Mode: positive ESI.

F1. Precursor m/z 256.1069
{[54.069, 1];[99.056, 2] <C4H7N2O+>;[105.034, 1];[130.065, 7] <C9H8N+>;[139.050, 1];[155.060, 1] <C10H7N2+>;[156.065, 1];[157.076, 14] <C10H9N2+>;[158.083, 3];[163.074, 2] <C10H11O2+>;[168.080, 1] <C12H10N+>;[169.076, 2] <C11H9N2+>;[170.060, 1];[172.075, 1];[183.091, 11] <C12H11N2+>;[184.095, 1];[185.070, 35] <C11H9N2O+>;[185.106, 8] <C12H13N2+>;[186.074, 4];[195.054, 1];[195.091, 4] <C13H11N2+>;[200.117, 1];[211.086, 5] <C13H11N2O+>;[213.065, 2] <C12H9N2O2+>;[215.031, 1];[223.073, 1];[227.080, 1];[227.102, 1];[228.113, 6] <C13H14N3O+>;[238.097, 5] <C14H12N3O+>;[239.081, 9] <C14H11N2O2+>;[240.084, 1];[256.107, 100] <C14H14N3O2+ precursor>}
Annotation?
The ion is C14H14N3O2+. RT = 8.4 min

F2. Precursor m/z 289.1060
{[229.085, 3];[243.101, 19] <C15H15O3+>;[247.096, 94] <C14H15O4+>;[248.099, 9];[256.073, 6];[271.095, 100] <C16H15O4+>;[272.099, 10];[289.106, 51] <C16H17O5+ precursor>}
Identity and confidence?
Likely formula C16H16O5 ([M+H]+, ion C16H17O5+). RT = 8.4 min.
Possible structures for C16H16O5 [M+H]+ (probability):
0.07 COc1cc(O)cc2cc3c(c(O)c12)C(=O)CC(C)(O)C3
0.04 Torosachrysone, COc1cc(O)c2c(O)c3c(cc2c1)CC(C)(O)CC3=O
0.89 none of these

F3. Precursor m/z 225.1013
{[73.065, 5];[83.086, 2];[106.065, 21] <C7H8N+>;[117.980, 6];[132.044, 100] <C8H6NO+>;[133.048, 5];[143.959, 4];[149.023, 21];[150.026, 35];[151.027, 7];[161.969, 4];[180.174, 8];[225.102, 38] <C14H13N2O+ precursor>}
Which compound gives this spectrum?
The ion is C14H13N2O+. RT = 8.4 min

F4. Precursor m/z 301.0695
{[78.895, 1];[90.009, 1];[114.023, 2];[149.968, 1];[153.018, 2] <C7H5O4+>;[161.059, 3] <C10H9O2+>;[167.033, 29] <C8H7O4+>;[187.075, 2] <C12H11O2+>;[203.069, 1];[233.080, 28];[234.083, 2];[243.137, 3];[245.116, 12];[269.081, 2];[273.076, 2] <C15H13O5+>;[283.060, 2] <C16H11O5+>;[301.070, 100] <C16H13O6+ precursor>}
Best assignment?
The ion is C16H13O6+. RT = 8.6 min

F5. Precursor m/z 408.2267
{[69.070, 5] <C5H9+>;[182.096, 3];[194.096, 7] <C14H12N+>;[196.111, 5] <C14H14N+>;[208.112, 3];[209.119, 2];[212.107, 3];[215.082, 3];[222.115, 2];[223.124, 3];[235.124, 3];[251.117, 7];[255.147, 5];[256.108, 3];[268.107, 42] <C15H14N3O2+>;[269.110, 6];[280.107, 3];[280.170, 3];[283.143, 20] <C17H19N2O2+>;[284.147, 3];[304.145, 2];[305.129, 3];[306.123, 3];[319.132, 2];[320.139, 2];[321.146, 19] <C19H19N3O2+•>;[322.154, 71] <C19H20N3O2+>;[323.159, 10];[334.153, 9];[336.169, 100] <C20H22N3O2+>;[337.172, 16];[339.156, 4];[340.164, 13] <C19H22N3O3+>;[352.164, 6] <C20H22N3O3+>}
Identity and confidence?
Likely formula C24H29N3O3 ([M+H]+, ion C24H30N3O3+). RT = 8.5 min.
Possible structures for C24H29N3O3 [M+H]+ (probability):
0.09 Variecolorin M, C=CC(C)(C)c1[nH]c2c(CC=C(C)CO)cccc2c1C=C1NC(=O)C(C)NC1=O
0.04 C=CC(C)(C)c1[nH]c2ccc(CC3OC3(C)C)cc2c1C=C1NC(=O)C(C)NC1=O
0.04 variecolorin C, C=CC(C)(C)c1[nH]c2ccc(CC(O)C(=C)C)cc2c1C=C1NC(=O)C(C)NC1=O
0.83 none of these

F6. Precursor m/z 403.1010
{[256.107, 8];[272.102, 3];[283.262, 9];[284.265, 2];[301.068, 2];[311.054, 100] <C17H11O6+>;[312.057, 13];[322.153, 4];[324.169, 13];[325.173, 2];[329.064, 4];[340.164, 5];[392.232, 3]}
What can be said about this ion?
Likely formula C20H18O9 ([M+H]+, ion C20H19O9+). RT = 8.4 min.
Possible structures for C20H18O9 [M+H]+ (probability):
0.12 Variecolorquinone A, COc1cc(O)cc2c1C(=O)c1c(cc(C)c(C(=O)OCC(O)CO)c1O)C2=O
0.88 none of these

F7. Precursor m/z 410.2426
{[69.070, 9] <C5H9+>;[196.112, 100] <C14H14N+>;[197.115, 12];[198.128, 3];[208.112, 4] <C15H14N+>;[210.127, 5];[211.135, 13] <C15H17N+•>;[212.139, 3];[214.122, 60] <C14H16NO+>;[215.126, 6];[236.106, 5] <C16H14NO+>;[264.174, 40] <C19H22N+>;[265.177, 8];[270.123, 37] <C15H16N3O2+>;[271.126, 3];[282.184, 24] <C19H24NO+>;[283.187, 2];[323.160, 5];[324.169, 17] <C19H22N3O2+>;[336.169, 9] <C20H22N3O2+>;[338.184, 96];[339.188, 17];[342.181, 8] <C19H24N3O3+>;[392.234, 4]}
What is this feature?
Likely formula C24H31N3O3 ([M+H]+, ion C24H32N3O3+). RT = 8.5 min

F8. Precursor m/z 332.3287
{[58.066, 6] <C3H8N+>;[72.917, 2];[91.054, 41] <C7H7+>;[98.984, 3];[119.086, 11] <C9H11+>;[240.267, 36];[241.272, 5];[332.329, 100] <C23H42N+ precursor>}
What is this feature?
Benzyl-dimethyl-tetradecylammonium, CCCCCCCCCCCCCC[N+](C)(C)Cc1ccccc1 or a close isomer (C23H42N, [M]+). Likely class: Benzene and substituted derivatives. RT = 8.5 min.
Possible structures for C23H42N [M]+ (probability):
0.95 Benzyl-dimethyl-tetradecylammonium, CCCCCCCCCCCCCC[N+](C)(C)Cc1ccccc1
0.05 none of these

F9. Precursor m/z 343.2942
{[69.070, 5] <C5H9+>;[88.076, 5] <C4H10NO+>;[130.065, 18] <C9H8N+>;[186.073, 2];[198.127, 13];[240.231, 100] <C15H30NO+>;[241.235, 11];[256.078, 3];[256.101, 2];[257.044, 15];[257.082, 5];[258.048, 2];[258.123, 3];[270.123, 3];[273.104, 2];[274.108, 3];[282.280, 5] <C18H36NO+>;[285.038, 49];[286.042, 7];[286.107, 3];[300.289, 2]}
Identity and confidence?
The ion is C19H39N2O3+. Likely class: Carboxylic acids and derivatives. RT = 8.4 min

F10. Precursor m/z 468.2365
{[69.070, 8] <C5H9+>;[97.065, 4];[124.039, 3];[161.059, 10] <C10H9O2+>;[173.059, 2];[189.054, 10] <C11H9O3+>;[201.054, 13] <C12H9O3+>;[203.106, 2];[215.106, 21] <C14H15O2+>;[217.121, 10] <C14H17O2+>;[227.107, 10] <C15H15O2+>;[231.102, 4];[243.100, 100] <C15H15O3+>;[244.104, 13];[245.117, 13] <C15H17O3+>;[251.017, 3];[261.111, 2];[271.169, 2];[280.180, 2];[285.718, 2];[289.142, 12];[299.163, 41] <C19H23O3+>;[300.166, 9];[343.813, 2];[463.406, 2]}
What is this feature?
The ion is C27H34NO6+. RT = 8.3 min

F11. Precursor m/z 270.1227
{[54.040, 3];[67.064, 4];[69.020, 4];[81.070, 4] <C6H9+>;[83.085, 3];[90.022, 4];[123.081, 4] <C8H11O+>;[130.065, 29] <C9H8N+>;[143.072, 86] <C10H9N+•>;[144.080, 18] <C10H10N+>;[170.084, 6];[171.091, 49] <C11H11N2+>;[172.096, 5];[179.069, 4];[187.906, 4];[199.087, 22] <C12H11N2O+>;[201.001, 18];[210.007, 6];[214.008, 4];[243.101, 17] <C13H13N3O2+•>;[253.092, 5];[254.174, 4];[256.073, 6];[270.122, 100] <C15H16N3O2+ precursor>}
Best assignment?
Likely formula C15H15N3O2 ([M+H]+, ion C15H16N3O2+). RT = 8.3 min.
Possible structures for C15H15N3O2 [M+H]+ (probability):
0.24 CC1NC(=O)C2Cc3c([nH]c4ccccc34)CN2C1=O
0.76 none of these

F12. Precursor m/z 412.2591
{[69.070, 7] <C5H9+>;[155.011, 2];[196.112, 5] <C14H14N+>;[197.116, 8];[198.127, 80] <C14H16N+>;[199.131, 8];[210.127, 8] <C15H16N+>;[212.143, 7] <C15H18N+>;[216.138, 100] <C14H18NO+>;[217.142, 13];[229.145, 2];[230.154, 8] <C15H20NO+>;[265.178, 3];[266.190, 8] <C19H24N+>;[270.125, 2];[282.124, 14] <C16H16N3O2+>;[284.200, 66] <C19H26NO+>;[285.203, 10];[338.184, 14];[339.188, 5];[356.196, 41] <C20H26N3O3+>;[357.200, 7]}
Best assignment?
Likely formula C24H33N3O3 ([M+H]+, ion C24H34N3O3+). Likely class: Carboxylic acids and derivatives. RT = 8.4 min

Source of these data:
Organisms in the study include: Bacteria, Fungi
Mass spectrometer: Q Exactive Plus
Sample: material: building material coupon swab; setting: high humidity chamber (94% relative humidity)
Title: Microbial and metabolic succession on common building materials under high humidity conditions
